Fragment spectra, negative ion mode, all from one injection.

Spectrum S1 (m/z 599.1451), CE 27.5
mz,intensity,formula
96.9602,100,HO4S-
599.1445,40,precursor
241.0026,33,C6H9O8S-
152.9866,6,C3H5O5S-
61.9884,6,
79.9574,4,
Call: Ion C26H31O14S-, likely [M-H]- of C26H32O14S; structure open. Estimated probability 0.98.

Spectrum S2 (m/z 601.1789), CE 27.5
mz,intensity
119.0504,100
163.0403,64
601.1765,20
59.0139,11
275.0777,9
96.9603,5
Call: Unassigned.

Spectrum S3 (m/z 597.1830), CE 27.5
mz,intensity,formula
123.0454,100,C7H7O2-
281.0669,99,C13H13O7-
153.0559,88,C8H9O3-
435.1303,63,C21H23O10-
137.0246,47,C7H5O3-
93.0348,19,C6H5O-
71.0139,10,C3H3O2-
59.0138,8,C2H3O2-
101.0244,7,C4H5O3-
436.1319,4,
Call: Ion C27H33O15-, likely [M-H]- of C27H34O15; structure open. Class: Organooxygen compounds. Estimated probability 1.00.
Possible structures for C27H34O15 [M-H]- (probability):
O=C(OCC1OC(Oc2ccc(CCO)cc2OC2OC(CO)C(O)C(O)C2O)C(O)C(O)C1O)c1ccc(O)cc1 (in silico) (0.13)
none of these (0.87)

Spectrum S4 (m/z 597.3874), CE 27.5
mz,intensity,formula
597.3871,100,precursor
83.0503,40,C5H7O-
243.1714,20,C12H23N2O3-
81.0347,14,C5H5O-
469.3395,14,C24H45N4O5-
225.1610,9,C12H21N2O2-
199.1817,8,C11H23N2O-
353.2086,6,C18H29N2O5-
100.0768,6,C5H10NO-
61.9883,5,
Call: The ion is C30H53N4O8-. Estimated probability 1.00.

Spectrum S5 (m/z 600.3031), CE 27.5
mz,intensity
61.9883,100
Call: Unknown.

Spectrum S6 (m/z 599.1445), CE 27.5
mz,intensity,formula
96.9602,100,HO4S-
599.1444,84,precursor
79.9574,21,
59.0138,4,C2H3O2-
Call: Ion C26H31O14S-, likely [M-H]- of C26H32O14S; structure open. Estimated probability 0.97.

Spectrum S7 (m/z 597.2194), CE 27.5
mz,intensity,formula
375.1451,100,C20H23O7-
193.0507,29,C10H9O4-
59.0138,23,C2H3O2-
178.0273,16,C9H6O4-•
177.0560,15,C10H9O3-
123.0453,14,C7H7O2-
108.0218,9,
421.0924,9,
150.0322,8,
179.0351,7,C9H7O4-
Call: Ion C28H37O14-, likely [M+CH3COO]- of C26H34O12; structure open. Estimated probability 0.94.
Possible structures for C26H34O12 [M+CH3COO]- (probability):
COc1cc(CCCO)ccc1OC(CO)C(=O)c1ccc(OC2OC(CO)C(O)C(O)C2O)c(OC)c1 (in silico) (0.10)
none of these (0.90)

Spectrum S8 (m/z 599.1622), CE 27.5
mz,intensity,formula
161.0246,100,C9H5O3-
599.1614,40,precursor
133.0297,30,C8H5O2-
135.0454,9,C8H7O2-
71.0139,8,C3H3O2-
179.0349,8,C9H7O4-
59.0138,5,C2H3O2-
191.0561,4,C7H11O6-
Call: Ion C26H31O16-, likely [M-H]- of C26H32O16; structure open. Estimated probability 0.91.

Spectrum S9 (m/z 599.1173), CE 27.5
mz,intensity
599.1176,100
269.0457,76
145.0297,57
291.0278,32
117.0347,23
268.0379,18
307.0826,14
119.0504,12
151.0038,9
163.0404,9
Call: Unknown.

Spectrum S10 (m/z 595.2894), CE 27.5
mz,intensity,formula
595.2892,100,precursor
152.9961,80,C3H6O5P-
78.9591,78,O3P-
279.2332,75,C18H31O2-
241.0122,38,C6H10O8P-
96.9697,17,H2O4P-
315.0504,11,
415.2265,7,C21H36O6P-
98.9562,5,
61.9883,4,
Call: [M-H]- of LPI 18:2, C27H49O12P (rule-based lipid annotation).

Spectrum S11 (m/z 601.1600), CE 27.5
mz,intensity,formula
96.9602,100,HO4S-
601.1601,54,precursor
241.0023,29,C6H9O8S-
152.9865,6,C3H5O5S-
79.9575,5,
Call: Ion C26H33O14S-, likely [M-H]- of C26H34O14S; structure open. Estimated probability 0.95.
Possible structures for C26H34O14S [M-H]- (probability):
COc1cc(CC2COC(c3ccc(O)c(OC)c3)C2COC2OC(COS(=O)(=O)O)C(O)C(O)C2O)ccc1O (in silico) (0.05)
COc1cc(C2Oc3c(OC)cc(CCCO)cc3C2COC2OC(COS(=O)(=O)O)C(O)C(O)C2O)ccc1O (in silico) (0.04)
COc1cc(C2c3cc(O)c(OC)cc3CC(CO)C2COC2OC(COS(=O)(=O)O)C(O)C(O)C2O)ccc1O (in silico) (0.03)
none of these (0.88)

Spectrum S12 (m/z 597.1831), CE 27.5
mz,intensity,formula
165.0559,100,C9H9O3-
150.0324,82,C8H6O3-•
597.1832,62,precursor
195.0663,45,C10H11O4-
337.0933,30,C16H17O8-
461.1462,25,C23H25O10-
149.0246,17,C8H5O3-
122.0376,13,C7H6O2-•
87.0089,10,C3H3O3-
277.0721,10,C14H13O6-
Call: The ion is C27H33O15-. Estimated probability 0.95.

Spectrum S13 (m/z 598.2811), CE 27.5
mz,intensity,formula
306.0768,100,
143.0464,60,C5H7N2O3-
128.0356,49,C5H6NO3-
272.0890,38,C10H14N3O6-
74.0248,22,C2H4NO2-
254.0785,22,C10H12N3O5-
99.0565,17,C4H7N2O-
160.0076,17,C5H6NO3S-
179.0464,14,C8H7N2O3-
210.0885,12,C9H12N3O3-
Call: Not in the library, but it fragments like 14,15-LTC4 (LMFA03020031) (CCCCCC(O)C(C=CC=CC=CCC=CCCCC(=O)O)SCC(N=C(O)CCC(N)C(=O)O)C(O)=NCC(=O)O) offset by -26.0157 = -C2H2. That gives C28H45N3O9S ([M-H]-). Most simply C2H2 fewer, position undetermined. The formula is firmer than the structure.

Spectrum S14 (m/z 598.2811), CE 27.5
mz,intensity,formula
272.0889,100,C10H14N3O6-
143.0464,72,C5H7N2O3-
128.0356,59,C5H6NO3-
254.0784,44,C10H12N3O5-
598.2816,29,precursor
74.0248,21,C2H4NO2-
179.0465,20,C8H7N2O3-
210.0888,18,C9H12N3O3-
99.0566,18,C4H7N2O-
536.2002,14,
Call: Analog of 14,15-LTC4 (LMFA03020031) (CCCCCC(O)C(C=CC=CC=CCC=CCCCC(=O)O)SCC(N=C(O)CCC(N)C(=O)O)C(O)=NCC(=O)O); mass difference -26.0157, -C2H2. That gives C28H45N3O9S ([M-H]-). Most simply C2H2 fewer, position undetermined. The formula is firmer than the structure.

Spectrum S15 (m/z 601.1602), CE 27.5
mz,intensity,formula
96.9602,100,HO4S-
601.1603,89,precursor
79.9575,14,
110.9759,7,CH3O4S-
326.1167,5,
421.0963,5,C20H21O8S-
Call: Ion C26H33O14S-, likely [M-H]- of C26H34O14S; structure open. Estimated probability 0.97.
Possible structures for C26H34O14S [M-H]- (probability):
COc1cc(C2OCC(Cc3ccc(OC4OC(CO)C(O)C(O)C4O)c(OC)c3)C2COS(=O)(=O)O)ccc1O (in silico) (0.10)
COc1cc(C2Oc3c(OC)cc(CCCOS(=O)(=O)O)cc3C2CO)ccc1OC1OC(CO)C(O)C(O)C1O (in silico) (0.04)
none of these (0.86)

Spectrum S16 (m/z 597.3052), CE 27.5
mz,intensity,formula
152.9960,100,C3H6O5P-
597.3027,90,precursor
78.9591,71,O3P-
281.2487,71,C18H33O2-
241.0118,27,C6H10O8P-
315.0491,16,C9H16O10P-
96.9696,15,H2O4P-
59.0138,10,C2H3O2-
223.0003,10,
103.0148,8,
Call: Level 3: LPI 18:1 | C27H51O12P | [M-H]-. Double-bond position and branching are not determined.

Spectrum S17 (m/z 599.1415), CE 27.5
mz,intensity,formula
191.0563,100,C7H11O6-
93.0347,83,C6H5O-
135.0454,62,C8H7O2-
173.0456,33,C7H9O5-
351.0727,31,C16H15O9-
179.0353,20,C9H7O4-
599.1400,17,precursor
87.0089,15,C3H3O3-
67.0189,14,C4H3O-
133.0297,14,C8H5O2-
Call: The ion is C29H27O14-. Estimated probability 0.99.

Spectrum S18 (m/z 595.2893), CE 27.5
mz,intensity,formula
152.9960,100,C3H6O5P-
595.2893,82,precursor
279.2332,65,C18H31O2-
78.9591,62,O3P-
241.0120,28,C6H10O8P-
315.0489,19,C9H16O10P-
96.9697,13,H2O4P-
223.0013,11,C6H8O7P-
Call: [M-H]- of LPI 18:2, C27H49O12P (rule-based lipid annotation).

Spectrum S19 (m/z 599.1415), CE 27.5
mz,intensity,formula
93.0347,100,C6H5O-
599.1406,74,precursor
173.0458,59,C7H9O5-
191.0564,47,C7H11O6-
135.0454,42,C8H7O2-
61.9884,25,
179.0351,23,C9H7O4-
83.0503,19,C5H7O-
67.0190,18,C4H3O-
87.0089,16,C3H3O3-
Call: The ion is C29H27O14-. Estimated probability 0.99.

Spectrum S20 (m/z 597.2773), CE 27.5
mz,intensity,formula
537.2559,100,C24H41O13- (loss of C2H4O2)
150.0325,83,C8H6O3-•
165.0559,77,C9H9O3-
59.0139,71,C2H3O2-
89.0245,54,C3H5O3-
195.0662,47,C10H11O4-
71.0139,47,C3H3O2-
461.1463,28,
101.0246,27,C4H5O3-
87.0089,27,C3H3O3-
Call: Ion C26H45O15-, likely [M+CH3COO]- of C24H42O13; structure open. Estimated probability 0.91.

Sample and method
Study organism: Clematis chinensis
MS platform: Q Exactive
Dataset: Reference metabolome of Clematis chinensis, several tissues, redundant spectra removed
